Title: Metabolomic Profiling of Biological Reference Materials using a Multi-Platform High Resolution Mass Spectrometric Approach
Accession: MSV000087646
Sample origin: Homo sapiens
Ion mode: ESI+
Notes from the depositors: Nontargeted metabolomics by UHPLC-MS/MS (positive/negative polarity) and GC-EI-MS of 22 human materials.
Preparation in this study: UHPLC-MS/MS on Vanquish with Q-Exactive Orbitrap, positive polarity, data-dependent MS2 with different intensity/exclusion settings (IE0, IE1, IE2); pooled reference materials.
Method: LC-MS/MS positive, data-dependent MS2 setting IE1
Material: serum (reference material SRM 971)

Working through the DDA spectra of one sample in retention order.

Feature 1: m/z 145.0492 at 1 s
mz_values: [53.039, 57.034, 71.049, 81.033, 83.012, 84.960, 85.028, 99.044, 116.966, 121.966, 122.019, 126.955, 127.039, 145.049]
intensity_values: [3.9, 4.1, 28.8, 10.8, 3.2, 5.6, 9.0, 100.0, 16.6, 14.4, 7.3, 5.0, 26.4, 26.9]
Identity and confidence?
Assigned ions: 127.039 C6H7O3+, 99.044 C5H7O2+, 71.049 C4H7O+. Ion formula C6H9O4+; adduct and structure open. Confidence 1.00.

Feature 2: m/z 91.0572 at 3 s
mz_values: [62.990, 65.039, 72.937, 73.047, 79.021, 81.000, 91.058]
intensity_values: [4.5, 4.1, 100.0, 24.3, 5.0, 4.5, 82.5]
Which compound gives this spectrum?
Unknown.

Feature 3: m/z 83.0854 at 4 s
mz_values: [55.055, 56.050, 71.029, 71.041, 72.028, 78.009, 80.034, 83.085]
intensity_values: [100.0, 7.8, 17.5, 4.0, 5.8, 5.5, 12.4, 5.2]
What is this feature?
Ion formula C6H11+; adduct and structure open. Confidence 1.00.
Ranked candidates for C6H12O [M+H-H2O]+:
3-Hexen-1-ol, CCC=CCCO (23%)
1-hexen-3-ol, C=CC(O)CCC (8%)
Cyclohexanol, OC1CCCCC1 (6%)
other (63%)

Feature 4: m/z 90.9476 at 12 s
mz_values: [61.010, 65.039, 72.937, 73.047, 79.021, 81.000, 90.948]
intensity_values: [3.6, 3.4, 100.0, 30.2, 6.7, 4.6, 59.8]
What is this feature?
No confident match or formula.

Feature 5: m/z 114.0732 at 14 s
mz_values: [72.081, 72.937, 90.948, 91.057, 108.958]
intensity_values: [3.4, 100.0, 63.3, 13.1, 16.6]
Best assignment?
No confident match or formula.

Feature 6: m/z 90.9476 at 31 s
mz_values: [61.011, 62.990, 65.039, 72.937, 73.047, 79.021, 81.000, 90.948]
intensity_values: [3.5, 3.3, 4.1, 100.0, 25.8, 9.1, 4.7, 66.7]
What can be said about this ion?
Unassigned.

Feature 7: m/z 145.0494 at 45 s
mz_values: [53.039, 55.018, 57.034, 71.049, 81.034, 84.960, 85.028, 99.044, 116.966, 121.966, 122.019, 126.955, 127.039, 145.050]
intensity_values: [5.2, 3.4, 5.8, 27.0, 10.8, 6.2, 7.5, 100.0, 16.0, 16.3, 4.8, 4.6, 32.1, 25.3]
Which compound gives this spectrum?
Fragments: 127.039 C6H7O3+, 99.044 C5H7O2+, 85.028 C4H5O2+, 81.034 C5H5O+, 71.049 C4H7O+, 57.034 C3H5O+. Ion formula C6H9O4+; adduct and structure open. Confidence 1.00.

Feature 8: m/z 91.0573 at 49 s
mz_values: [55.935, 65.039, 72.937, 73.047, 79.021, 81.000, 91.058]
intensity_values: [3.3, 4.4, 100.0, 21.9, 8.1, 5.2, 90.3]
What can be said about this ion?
Not annotated.

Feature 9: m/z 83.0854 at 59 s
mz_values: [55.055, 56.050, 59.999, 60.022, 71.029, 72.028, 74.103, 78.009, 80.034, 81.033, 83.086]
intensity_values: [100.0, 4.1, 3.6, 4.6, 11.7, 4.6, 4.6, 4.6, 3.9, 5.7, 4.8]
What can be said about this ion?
Ion formula C6H11+; adduct and structure open. Confidence 1.00.
Ranked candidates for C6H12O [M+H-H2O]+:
3-Hexen-1-ol, CCC=CCCO (23%)
1-hexen-3-ol, C=CC(O)CCC (8%)
Cyclohexanol, OC1CCCCC1 (6%)
other (63%)

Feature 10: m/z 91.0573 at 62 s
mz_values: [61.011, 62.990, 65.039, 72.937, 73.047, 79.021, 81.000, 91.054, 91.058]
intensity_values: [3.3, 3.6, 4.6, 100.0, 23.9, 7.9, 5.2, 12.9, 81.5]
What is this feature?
No confident match or formula.

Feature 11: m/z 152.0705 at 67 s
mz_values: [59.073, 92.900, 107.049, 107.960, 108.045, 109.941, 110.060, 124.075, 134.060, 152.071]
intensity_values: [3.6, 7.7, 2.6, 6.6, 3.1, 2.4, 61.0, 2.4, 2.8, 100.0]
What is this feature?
Peaks explained: 134.060 C8H8NO+, 110.060 C6H8NO+, 108.045 C6H6NO+. Ion formula C8H10NO2+; adduct and structure open. Confidence 1.00.

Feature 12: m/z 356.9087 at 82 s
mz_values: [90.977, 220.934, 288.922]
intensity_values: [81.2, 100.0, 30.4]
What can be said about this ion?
Not annotated.

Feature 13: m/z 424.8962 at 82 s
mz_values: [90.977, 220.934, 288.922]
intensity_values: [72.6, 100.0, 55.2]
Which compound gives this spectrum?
Unassigned.

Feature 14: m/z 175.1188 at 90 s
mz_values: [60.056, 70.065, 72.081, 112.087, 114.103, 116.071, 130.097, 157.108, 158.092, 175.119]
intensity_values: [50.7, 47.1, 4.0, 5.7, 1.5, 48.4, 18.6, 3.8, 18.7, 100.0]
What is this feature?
[M+H]+, C6H14N4O2, N=C(N)NCCCC(N)C(=O)O, Arginine [level 2]

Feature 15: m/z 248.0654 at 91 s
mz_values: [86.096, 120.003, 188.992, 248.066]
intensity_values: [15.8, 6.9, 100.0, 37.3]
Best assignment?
Ion formula C7H16NNaO5P+; adduct and structure open. This ion alone may not settle the call. Confidence 0.95.

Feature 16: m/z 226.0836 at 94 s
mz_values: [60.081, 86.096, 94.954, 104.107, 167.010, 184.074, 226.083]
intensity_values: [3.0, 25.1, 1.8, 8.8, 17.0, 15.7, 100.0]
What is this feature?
Fragments: 167.010 C4H8O5P+, 86.096 C5H12N+. Ion formula C7H17NO5P+; adduct and structure open. Confidence 0.97.
Ranked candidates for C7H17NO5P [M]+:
2-[acetyloxy(hydroxy)phosphoryl]oxyethyl-trimethylazanium, CC(=O)OP(=O)(O)OCC[N+](C)(C)C (10%)
2-[hydroxy(2-oxoethoxy)phosphoryl]oxyethyl-trimethylazanium, C[N+](C)(C)CCOP(=O)(O)OCC=O (7%)
other (83%)

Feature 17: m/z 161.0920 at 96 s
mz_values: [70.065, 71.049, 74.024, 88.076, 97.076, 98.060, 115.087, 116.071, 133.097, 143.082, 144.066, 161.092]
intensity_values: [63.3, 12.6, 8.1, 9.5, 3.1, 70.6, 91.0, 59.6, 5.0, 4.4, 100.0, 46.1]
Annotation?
Ion formula C6H13N2O3+; adduct and structure open. Class: Carboxylic acids and derivatives. Confidence 1.00.
Ranked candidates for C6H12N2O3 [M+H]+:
2-amino-5-formamidopentanoic acid, NC(CCCNC=O)C(=O)O (26%)
5-amino-2-formamidopentanoic acid, NCCCC(NC=O)C(=O)O (5%)
other (69%)

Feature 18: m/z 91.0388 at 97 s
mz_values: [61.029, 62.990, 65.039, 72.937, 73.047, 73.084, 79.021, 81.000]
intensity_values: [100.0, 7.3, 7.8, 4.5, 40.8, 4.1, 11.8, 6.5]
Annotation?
C3H7O3+; most likely C3H6O3 as [M+H]+. No structure assigned. Confidence 1.00.
Ranked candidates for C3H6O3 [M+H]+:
3-hydroxypropionic acid, O=C(O)CCO (31%)
Dihydroxyacetone, O=C(CO)CO (8%)
other (61%)

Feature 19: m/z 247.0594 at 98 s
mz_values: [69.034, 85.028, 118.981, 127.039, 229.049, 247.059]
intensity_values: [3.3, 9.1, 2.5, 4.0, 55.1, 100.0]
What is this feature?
C13H11O5+; most likely C13H10O5 as [M+H]+. No structure assigned. Confidence 0.74.
Ranked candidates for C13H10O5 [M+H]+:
Citromycin, Cc1cc(=O)c2c(o1)-c1cc(O)c(O)cc1OC2 (26%)
other (74%)

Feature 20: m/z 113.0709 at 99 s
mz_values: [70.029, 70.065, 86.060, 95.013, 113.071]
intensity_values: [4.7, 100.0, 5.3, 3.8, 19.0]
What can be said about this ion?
Assigned ions: 86.060 C4H8NO+, 70.065 C4H8N+, 70.029 C3H4NO+. C5H9N2O+; most likely C5H8N2O as [M+H]+. No structure assigned. Confidence 0.97.
